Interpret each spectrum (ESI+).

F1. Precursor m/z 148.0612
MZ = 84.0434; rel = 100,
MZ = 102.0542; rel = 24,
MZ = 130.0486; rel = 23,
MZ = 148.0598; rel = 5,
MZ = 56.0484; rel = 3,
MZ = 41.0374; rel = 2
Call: C5H9NO4, seen as [M+H]+. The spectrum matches glutamic acid, NC(CCC(=O)O)C(=O)O (MSI level 2). A positional isomer or stereoisomer could give the same spectrum. Retention 61 s.
Peaks:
- 148.0598 precursor
- 130.0486 C5H8NO3+ (loss of H2O)
- 102.0542 C4H8NO2+ (loss of CH2O2)
- 84.0434 C4H6NO+ (loss of CH2O2 + H2O)
- 56.0484 C3H6N+ (loss of C2H4O4)

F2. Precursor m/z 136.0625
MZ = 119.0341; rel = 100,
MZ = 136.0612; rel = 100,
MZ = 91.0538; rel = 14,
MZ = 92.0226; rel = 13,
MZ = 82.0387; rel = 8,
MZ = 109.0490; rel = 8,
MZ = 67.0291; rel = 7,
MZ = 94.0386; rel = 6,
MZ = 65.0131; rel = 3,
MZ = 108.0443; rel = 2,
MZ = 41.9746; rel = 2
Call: Ion formula C5H6N5+; adduct and structure open. Retention 64 s.
Peaks:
- 136.0612 precursor
- 119.0341 C5H3N4+ (loss of NH3)
- 94.0386 C4H4N3+ (loss of CH2N2)
- 82.0387 C3H4N3+ (loss of C2H2N2)
- 67.0291 C3H3N2+ (loss of C2H3N3)

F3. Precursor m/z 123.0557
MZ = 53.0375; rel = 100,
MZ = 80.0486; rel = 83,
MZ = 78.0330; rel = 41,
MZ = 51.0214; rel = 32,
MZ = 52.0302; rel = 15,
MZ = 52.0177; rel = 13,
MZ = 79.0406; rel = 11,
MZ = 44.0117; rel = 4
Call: [M+H]+, C6H6N2O, N=C(O)c1cccnc1, Nicotinamide [level 2]. Retention 65 s.
Peaks:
- 80.0486 C5H6N+ (loss of HNCO)
- 78.0330 C5H4N+ (loss of CH3NO)
- 53.0375 C4H5+ (loss of C2H2N2O)
- 52.0177 C3H2N+ (loss of C3H5NO)

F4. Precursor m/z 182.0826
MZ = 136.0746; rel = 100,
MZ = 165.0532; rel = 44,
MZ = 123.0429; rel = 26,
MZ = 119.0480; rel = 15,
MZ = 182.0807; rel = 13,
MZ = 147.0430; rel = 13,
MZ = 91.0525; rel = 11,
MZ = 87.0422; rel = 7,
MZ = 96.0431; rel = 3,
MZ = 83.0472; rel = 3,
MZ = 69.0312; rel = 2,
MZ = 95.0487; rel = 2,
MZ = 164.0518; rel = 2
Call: [M+H]+, C9H11NO3, NC(Cc1ccc(O)cc1)C(=O)O, Tyrosine [level 2]. Compound class: Organic acids and derivatives > Carboxylic acids and derivatives. Retention 65 s.
Peaks:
- 182.0807 precursor
- 165.0532 C9H9O3+ (loss of NH3)
- 147.0430 C9H7O2+ (loss of H2O + NH3)
- 136.0746 C8H10NO+ (loss of CH2O2)
- 123.0429 C7H7O2+ (loss of C2H5NO)
- 119.0480 C8H7O+ (loss of CH5NO2)
- 95.0487 C6H7O+ (loss of C3H5NO2)

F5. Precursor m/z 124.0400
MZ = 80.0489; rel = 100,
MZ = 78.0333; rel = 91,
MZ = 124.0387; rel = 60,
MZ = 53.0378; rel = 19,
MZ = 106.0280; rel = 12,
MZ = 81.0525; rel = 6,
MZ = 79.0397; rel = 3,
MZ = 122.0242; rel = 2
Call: [M+H]+, C6H5NO2, O=C(O)c1cccnc1, nicotinic acid [level 2] Regioisomers cannot be ruled out by MS2. Class: Pyridines and derivatives. Retention 67 s.
Peaks:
- 124.0387 precursor
- 106.0280 C6H4NO+ (loss of H2O)
- 80.0489 C5H6N+ (loss of CO2)
- 78.0333 C5H4N+ (loss of CH2O2)
- 53.0378 C4H5+ (loss of C2HNO2)

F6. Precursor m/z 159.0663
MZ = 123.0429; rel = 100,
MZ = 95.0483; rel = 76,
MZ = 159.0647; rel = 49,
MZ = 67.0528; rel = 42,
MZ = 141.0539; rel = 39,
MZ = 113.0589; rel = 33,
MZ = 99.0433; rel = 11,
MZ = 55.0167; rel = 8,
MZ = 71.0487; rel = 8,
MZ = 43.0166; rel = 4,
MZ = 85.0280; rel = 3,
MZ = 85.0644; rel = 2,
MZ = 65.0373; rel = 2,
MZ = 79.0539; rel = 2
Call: Ion formula C7H11O4+; adduct and structure open. Retention 78 s.
Peaks:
- 159.0647 precursor
- 141.0539 C7H9O3+ (loss of H2O)
- 123.0429 C7H7O2+ (loss of 2 H2O)
- 113.0589 C6H9O2+ (loss of CH2O2)
- 99.0433 C5H7O2+ (loss of C2H4O2)
- 95.0483 C6H7O+ (loss of CH2O2 + H2O)
- 71.0487 C4H7O+ (loss of C3H4O3)
- 67.0528 C5H7+ (loss of C2H4O4)
- 55.0167 C3H3O+ (loss of C4H8O3)

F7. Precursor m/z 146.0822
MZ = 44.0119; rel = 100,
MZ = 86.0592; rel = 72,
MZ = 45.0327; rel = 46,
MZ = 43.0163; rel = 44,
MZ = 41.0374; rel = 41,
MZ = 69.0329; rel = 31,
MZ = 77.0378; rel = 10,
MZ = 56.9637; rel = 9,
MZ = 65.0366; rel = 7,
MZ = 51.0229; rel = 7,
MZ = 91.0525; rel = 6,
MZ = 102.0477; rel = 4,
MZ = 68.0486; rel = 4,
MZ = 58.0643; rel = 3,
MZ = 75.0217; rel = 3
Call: Ion C6H12NO3+, likely [M+H]+ of C6H11NO3; structure open. Retention 79 s.
Peaks:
- 86.0592 C4H8NO+ (loss of C2H4O2)
- 69.0329 C4H5O+ (loss of C2H7NO2)
- 51.0229 C4H3+ (loss of C2H9NO3)
- 45.0327 C2H5O+ (loss of C4H7NO2)
- 44.0119 CH2NO+ (loss of C5H10O2)
- 41.0374 C3H5+ (loss of C3H7NO3)
Structure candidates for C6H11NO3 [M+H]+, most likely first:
- 4-acetamidobutanoate, CC(=O)NCCCC(=O)O (21%)
- something else (79%)

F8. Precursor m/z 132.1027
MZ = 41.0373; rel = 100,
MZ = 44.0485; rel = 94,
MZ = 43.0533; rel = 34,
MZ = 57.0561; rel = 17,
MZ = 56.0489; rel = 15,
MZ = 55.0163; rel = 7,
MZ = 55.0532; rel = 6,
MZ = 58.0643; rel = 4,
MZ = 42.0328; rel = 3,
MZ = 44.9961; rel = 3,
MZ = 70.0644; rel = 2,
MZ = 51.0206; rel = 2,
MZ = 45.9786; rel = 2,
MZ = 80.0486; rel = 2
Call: Ion C6H14NO2+, likely [M+H]+ of C6H13NO2; structure open. Likely class: Carboxylic acids and derivatives. Retention 80 s.
Peaks:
- 58.0643 C3H8N+ (loss of C3H6O2)
- 56.0489 C3H6N+ (loss of C3H8O2)
- 55.0532 C4H7+ (loss of C2H7NO2)
- 44.0485 C2H6N+ (loss of C4H8O2)
- 43.0533 C3H7+ (loss of C3H7NO2)
- 41.0373 C3H5+ (loss of C3H9NO2)
Structure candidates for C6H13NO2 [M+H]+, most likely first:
- Leucine, CC(C)CC(N)C(=O)O (40%)
- Isoleucine, CCC(C)C(N)C(=O)O (20%)
- something else (40%)

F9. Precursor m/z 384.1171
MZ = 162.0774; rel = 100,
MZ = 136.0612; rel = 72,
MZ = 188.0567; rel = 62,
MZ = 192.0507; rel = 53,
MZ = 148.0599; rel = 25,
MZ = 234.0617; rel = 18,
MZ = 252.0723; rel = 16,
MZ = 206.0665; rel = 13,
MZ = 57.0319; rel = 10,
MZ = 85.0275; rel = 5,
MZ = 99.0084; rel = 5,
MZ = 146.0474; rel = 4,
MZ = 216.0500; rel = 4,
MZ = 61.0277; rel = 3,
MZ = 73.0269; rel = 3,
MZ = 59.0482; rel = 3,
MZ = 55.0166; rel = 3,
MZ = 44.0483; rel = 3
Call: [M+H]+, C14H17N5O8, O=C(O)CC(Nc1ncnc2c1ncn2C1OC(CO)C(O)C1O)C(=O)O, S-N6-succinyladenosine [level 2] Regioisomers cannot be ruled out by MS2. Belongs to Nucleosides, nucleotides, and analogues / Purine nucleosides. Retention 83 s.
Peaks:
- 206.0665 C8H8N5O2+ (loss of C6H10O6)
- 192.0507 C7H6N5O2+ (loss of C7H12O6)
- 188.0567 C10H8N2O2+•
- 162.0774 C9H10N2O+•
- 136.0612 C5H6N5+ protonated adenine
- 85.0275 C4H5O2+

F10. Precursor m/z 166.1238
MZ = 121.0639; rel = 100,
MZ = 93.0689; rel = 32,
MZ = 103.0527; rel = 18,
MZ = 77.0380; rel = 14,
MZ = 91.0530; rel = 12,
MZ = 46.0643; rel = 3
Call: Ion formula C10H16NO+; adduct and structure open. Retention 85 s.
Peaks:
- 121.0639 C8H9O+ (loss of C2H7N)
- 103.0527 C8H7+ (loss of C2H9NO)
- 93.0689 C7H9+ (loss of C3H7NO)
- 91.0530 C7H7+ (loss of C3H9NO)
- 77.0380 C6H5+ (loss of C4H11NO)

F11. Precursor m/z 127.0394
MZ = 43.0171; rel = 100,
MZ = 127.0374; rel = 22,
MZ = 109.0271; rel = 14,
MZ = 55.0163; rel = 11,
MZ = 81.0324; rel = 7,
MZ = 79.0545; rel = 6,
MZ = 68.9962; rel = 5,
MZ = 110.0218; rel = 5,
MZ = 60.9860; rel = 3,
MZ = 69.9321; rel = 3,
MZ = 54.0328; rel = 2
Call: Ion formula probably C6H7O3+. Retention 87 s.
Peaks:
- 127.0374 precursor
- 109.0271 C6H5O2+ (loss of H2O)
- 81.0324 C5H5O+ (loss of CH2O2)
- 68.9962 C3HO2+ (loss of C3H6O)
- 43.0171 C2H3O+ (loss of C4H4O2)

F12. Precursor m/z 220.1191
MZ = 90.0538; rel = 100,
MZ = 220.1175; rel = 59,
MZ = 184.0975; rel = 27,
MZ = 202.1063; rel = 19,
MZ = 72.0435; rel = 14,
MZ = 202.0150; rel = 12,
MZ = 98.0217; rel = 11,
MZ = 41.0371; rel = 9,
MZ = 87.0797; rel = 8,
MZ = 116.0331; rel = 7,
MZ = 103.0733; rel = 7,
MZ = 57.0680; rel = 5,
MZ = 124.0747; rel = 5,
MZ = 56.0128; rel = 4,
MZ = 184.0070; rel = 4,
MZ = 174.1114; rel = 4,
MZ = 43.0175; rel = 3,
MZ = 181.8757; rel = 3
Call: Formula C9H17NO5, ion [M+H]+. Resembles pantothenic acid (CC(C)(CO)C(O)C(=O)NCCC(=O)O) but not peak for peak; possibly an isomer. Retention 89 s.
Peaks:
- 220.1175 precursor
- 202.1063 C9H16NO4+ (loss of H2O)
- 174.1114 C8H16NO3+ (loss of CH2O2)
- 124.0747 C7H10NO+ (loss of C2H8O4)
- 116.0331 C4H6NO3+ (loss of C5H12O2)
- 90.0538 C3H8NO2+ (loss of C6H10O3)
- 87.0797 C5H11O+ (loss of C4H7NO4)
- 72.0435 C3H6NO+ (loss of C6H12O4)

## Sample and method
Species: Aspergillus christenseniae
Acquired on: 6545 Q-TOF LC/MS
Study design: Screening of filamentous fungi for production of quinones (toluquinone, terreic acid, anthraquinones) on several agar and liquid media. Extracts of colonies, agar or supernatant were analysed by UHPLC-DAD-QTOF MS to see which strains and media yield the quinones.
Run details: medium: malt extract autolysate agar (Oxoid); strain: IBT 22043; setting: agar plate screening
Project: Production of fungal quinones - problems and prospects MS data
